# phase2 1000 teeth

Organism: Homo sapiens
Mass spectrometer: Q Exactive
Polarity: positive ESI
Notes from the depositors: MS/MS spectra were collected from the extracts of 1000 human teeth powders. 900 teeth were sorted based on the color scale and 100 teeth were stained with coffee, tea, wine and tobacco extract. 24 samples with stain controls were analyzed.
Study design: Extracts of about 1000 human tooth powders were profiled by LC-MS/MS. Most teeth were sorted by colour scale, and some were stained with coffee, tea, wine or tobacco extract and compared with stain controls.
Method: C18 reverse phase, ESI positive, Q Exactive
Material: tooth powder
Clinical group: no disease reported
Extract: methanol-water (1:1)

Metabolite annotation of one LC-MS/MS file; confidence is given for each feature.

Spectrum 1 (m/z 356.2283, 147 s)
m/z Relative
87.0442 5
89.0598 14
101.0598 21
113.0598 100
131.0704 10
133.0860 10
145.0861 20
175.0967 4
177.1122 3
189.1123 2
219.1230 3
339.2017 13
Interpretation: Likely formula C15H30O8 ([M+NH4]+, ion C15H34NO8+).
Peak assignments: 87.0442: C4H7O2+; 89.0598: C4H9O2+; 101.0598: C5H9O2+; 113.0598: C6H9O2+; 131.0704: C6H11O3+; 133.0860: C6H13O3+; 145.0861: C7H13O3+; 339.2017: C15H31O8+ (loss of NH3)

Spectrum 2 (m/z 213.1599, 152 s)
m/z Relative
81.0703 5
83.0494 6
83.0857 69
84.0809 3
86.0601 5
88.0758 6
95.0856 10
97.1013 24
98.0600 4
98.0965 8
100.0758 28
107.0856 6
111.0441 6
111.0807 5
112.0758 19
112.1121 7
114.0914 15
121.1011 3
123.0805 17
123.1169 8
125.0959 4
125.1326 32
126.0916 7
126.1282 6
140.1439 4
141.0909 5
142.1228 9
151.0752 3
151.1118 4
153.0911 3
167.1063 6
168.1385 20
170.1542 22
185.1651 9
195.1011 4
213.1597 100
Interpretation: Likely formula C11H20N2O2 ([M+H]+, ion C11H21N2O2+).
Peak assignments: 81.0703: C6H9+; 83.0494: C5H7O+; 83.0857: C6H11+; 84.0809: C5H10N+; 86.0601: C4H8NO+; 88.0758: C4H10NO+; 95.0856: C7H11+; 97.1013: C7H13+; 98.0600: C5H8NO+; 98.0965: C6H12N+; 100.0758: C5H10NO+; 107.0856: C8H11+; 111.0441: C6H7O2+; 111.0807: C7H11O+; 112.0758: C6H10NO+; 112.1121: C7H14N+; 114.0914: C6H12NO+ (loss of C5H9NO); 121.1011: C9H13+ (loss of C2H8N2O2); 123.0805: C8H11O+ (loss of C3H10N2O); 123.1169: C9H15+ (loss of C2H6N2O2); 125.0959: C8H13O+ (loss of C3H8N2O); 125.1326: C9H17+ (loss of C2H4N2O2); 126.0916: C7H12NO+ (loss of C4H9NO); 126.1282: C8H16N+ (loss of C3H5NO2); 140.1439: C9H18N+ (loss of C2H3NO2); 141.0909: C8H13O2+ (loss of C3H8N2); 142.1228: C8H16NO+ (loss of C3H5NO); 151.1118: C10H15O+ (loss of CH6N2O); 153.0911: C9H13O2+ (loss of C2H8N2); 167.1063: C10H15O2+ (loss of CH6N2); 168.1385: C10H18NO+ (loss of CH3NO); 170.1542: C10H20NO+ (loss of HNCO); 185.1651: C10H21N2O+ (loss of CO); 213.1597: C11H21N2O2+ precursor

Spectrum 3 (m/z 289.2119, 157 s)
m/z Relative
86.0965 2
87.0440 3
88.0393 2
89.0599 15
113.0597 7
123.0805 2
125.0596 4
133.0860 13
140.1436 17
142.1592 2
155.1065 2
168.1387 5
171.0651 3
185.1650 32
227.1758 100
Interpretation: Likely formula C14H28N2O4 ([M+H]+, ion C14H29N2O4+). Likely class: Carboxylic acids and derivatives.
Chance of each structure for C14H28N2O4 [M+H]+: CC(=O)NCCCCCCCCCNC(=O)OCCO (in silico), p=0.13; something else, p=0.87
Peak assignments: 113.0597: C6H9O2+; 140.1436: C9H18N+; 168.1387: C10H18NO+; 185.1650: C10H21N2O+; 227.1758: C12H23N2O2+ (loss of C2H6O2)

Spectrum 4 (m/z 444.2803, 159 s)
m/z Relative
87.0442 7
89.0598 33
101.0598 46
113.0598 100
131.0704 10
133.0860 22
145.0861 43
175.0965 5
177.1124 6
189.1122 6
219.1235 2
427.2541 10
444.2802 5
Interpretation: Best formula C19H38O10 as [M+NH4]+; not identified further.
Peak assignments: 87.0442: C4H7O2+; 89.0598: C4H9O2+; 101.0598: C5H9O2+; 113.0598: C6H9O2+; 131.0704: C6H11O3+; 133.0860: C6H13O3+; 145.0861: C7H13O3+; 175.0965: C8H15O4+; 177.1124: C8H17O4+; 189.1122: C9H17O4+; 427.2541: C19H39O10+ (loss of NH3); 444.2802: C19H42NO10+ precursor

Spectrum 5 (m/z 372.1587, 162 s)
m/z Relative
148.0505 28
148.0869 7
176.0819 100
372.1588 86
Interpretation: C19H22ClN5O, seen as [M+H]+; assigned to Trazodone, O=c1n(CCCN2CCN(c3cccc(Cl)c3)CC2)nc2ccccn12. Likely class: Diazinanes.
Chance of each structure for C19H22ClN5O [M+H]+: Trazodone, O=c1n(CCCN2CCN(c3cccc(Cl)c3)CC2)nc2ccccn12, p=1.00; something else, p=0.00
Peak assignments: 148.0505: C7H6N3O+; 148.0869: C8H10N3+; 176.0819: C9H10N3O+; 372.1588: C19H23ClN5O+ precursor

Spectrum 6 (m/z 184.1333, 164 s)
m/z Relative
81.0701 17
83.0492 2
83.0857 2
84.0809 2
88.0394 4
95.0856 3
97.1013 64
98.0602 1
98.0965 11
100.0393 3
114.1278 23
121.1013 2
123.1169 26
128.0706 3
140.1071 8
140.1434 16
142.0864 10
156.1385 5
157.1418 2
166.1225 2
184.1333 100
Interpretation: Ion formula C10H18NO2+; adduct and structure open.
Peak assignments: 81.0701: C6H9+; 88.0394: C3H6NO2+ (loss of C7H12); 97.1013: C7H13+ (loss of C3H5NO2); 98.0965: C6H12N+ (loss of C4H6O2); 100.0393: C4H6NO2+ (loss of C6H12); 114.1278: C7H16N+ (loss of C3H2O2); 123.1169: C9H15+ (loss of CH3NO2); 128.0706: C6H10NO2+ (loss of C4H8); 140.1071: C8H14NO+ (loss of C2H4O); 140.1434: C9H18N+ (loss of CO2); 142.0864: C7H12NO2+ (loss of C3H6); 156.1385: C9H18NO+ (loss of CO); 184.1333: C10H18NO2+ precursor

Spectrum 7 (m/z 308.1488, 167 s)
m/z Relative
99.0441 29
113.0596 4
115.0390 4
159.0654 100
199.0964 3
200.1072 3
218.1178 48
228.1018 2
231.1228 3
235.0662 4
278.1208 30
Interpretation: Best ion formula, uncertain: C16H22NO5+.
Peak assignments: 99.0441: C5H7O2+; 115.0390: C5H7O3+; 159.0654: C7H11O4+; 218.1178: C13H16NO2+ (loss of C3H6O3)

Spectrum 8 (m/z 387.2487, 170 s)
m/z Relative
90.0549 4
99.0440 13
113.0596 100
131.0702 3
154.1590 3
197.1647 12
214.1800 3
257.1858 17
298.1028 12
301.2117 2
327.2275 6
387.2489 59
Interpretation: Likely formula C19H34N2O6 ([M+H]+, ion C19H35N2O6+). Likely class: Carboxylic acids and derivatives.
Peak assignments: 99.0440: C5H7O2+; 113.0596: C6H9O2+; 197.1647: C11H21N2O+; 257.1858: C13H25N2O3+; 327.2275: C17H31N2O4+ (loss of C2H4O2); 387.2489: C19H35N2O6+ precursor

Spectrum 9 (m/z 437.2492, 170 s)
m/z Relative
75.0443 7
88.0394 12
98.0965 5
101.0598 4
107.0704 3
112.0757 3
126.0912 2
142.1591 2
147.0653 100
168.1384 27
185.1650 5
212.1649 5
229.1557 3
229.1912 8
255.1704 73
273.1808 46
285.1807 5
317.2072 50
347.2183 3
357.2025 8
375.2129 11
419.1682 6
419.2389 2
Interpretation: Likely formula C19H36N2O9 ([M+H]+, ion C19H37N2O9+). Likely class: Carboxylic acids and derivatives.
Peak assignments: 75.0443: C3H7O2+; 88.0394: C3H6NO2+; 98.0965: C6H12N+; 147.0653: C6H11O4+; 168.1384: C10H18NO+; 185.1650: C10H21N2O+; 212.1649: C12H22NO2+; 229.1912: C12H25N2O2+; 255.1704: C13H23N2O3+; 273.1808: C13H25N2O4+; 285.1807: C14H25N2O4+; 317.2072: C15H29N2O5+; 357.2025: C17H29N2O6+ (loss of C2H8O3); 375.2129: C17H31N2O7+ (loss of C2H6O2)

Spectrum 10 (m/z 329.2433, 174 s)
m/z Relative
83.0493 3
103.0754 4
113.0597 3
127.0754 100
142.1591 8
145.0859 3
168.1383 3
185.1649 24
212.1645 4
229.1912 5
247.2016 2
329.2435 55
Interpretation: Best ion formula, uncertain: C17H33N2O4+.
Peak assignments: 103.0754: C5H11O2+; 127.0754: C7H11O2+; 142.1591: C9H20N+; 185.1649: C10H21N2O+; 229.1912: C12H25N2O2+; 329.2435: C17H33N2O4+ precursor

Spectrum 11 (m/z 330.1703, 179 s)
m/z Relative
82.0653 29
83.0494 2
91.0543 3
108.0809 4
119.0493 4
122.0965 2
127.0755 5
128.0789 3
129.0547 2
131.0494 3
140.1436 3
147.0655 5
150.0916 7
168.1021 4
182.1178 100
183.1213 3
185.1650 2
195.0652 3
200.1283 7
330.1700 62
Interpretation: Likely formula C19H23NO4 ([M+H]+, ion C19H24NO4+). Likely class: Cinnamic acids and derivatives.
Chance of each structure for C19H23NO4 [M+H]+: Methylecgonine cinnamate, COC(=O)C1C(OC(=O)C=Cc2ccccc2)CC2CCC1N2C, p=0.49; something else, p=0.51
Peak assignments: 82.0653: C5H8N+; 127.0755: C7H11O2+; 147.0655: C6H11O4+; 150.0916: C9H12NO+; 168.1021: C9H14NO2+; 182.1178: C10H16NO2+; 200.1283: C10H18NO3+; 330.1700: C19H24NO4+ precursor

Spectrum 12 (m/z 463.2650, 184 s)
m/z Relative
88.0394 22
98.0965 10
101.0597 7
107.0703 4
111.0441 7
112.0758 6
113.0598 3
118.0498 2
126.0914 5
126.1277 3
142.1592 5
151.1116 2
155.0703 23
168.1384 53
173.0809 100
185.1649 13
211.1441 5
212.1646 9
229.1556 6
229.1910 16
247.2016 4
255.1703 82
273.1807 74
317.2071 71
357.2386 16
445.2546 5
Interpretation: Likely formula C21H38N2O9 ([M+H]+, ion C21H39N2O9+).
Peak assignments: 88.0394: C3H6NO2+; 98.0965: C6H12N+; 101.0597: C5H9O2+; 111.0441: C6H7O2+; 112.0758: C6H10NO+; 126.0914: C7H12NO+; 142.1592: C9H20N+; 155.0703: C8H11O3+; 168.1384: C10H18NO+; 173.0809: C8H13O4+; 185.1649: C10H21N2O+; 211.1441: C11H19N2O2+; 212.1646: C12H22NO2+; 229.1556: C11H21N2O3+; 229.1910: C12H25N2O2+; 247.2016: C12H27N2O3+; 255.1703: C13H23N2O3+; 273.1807: C13H25N2O4+; 317.2071: C15H29N2O5+; 357.2386: C18H33N2O5+; 445.2546: C21H37N2O8+ (loss of H2O)
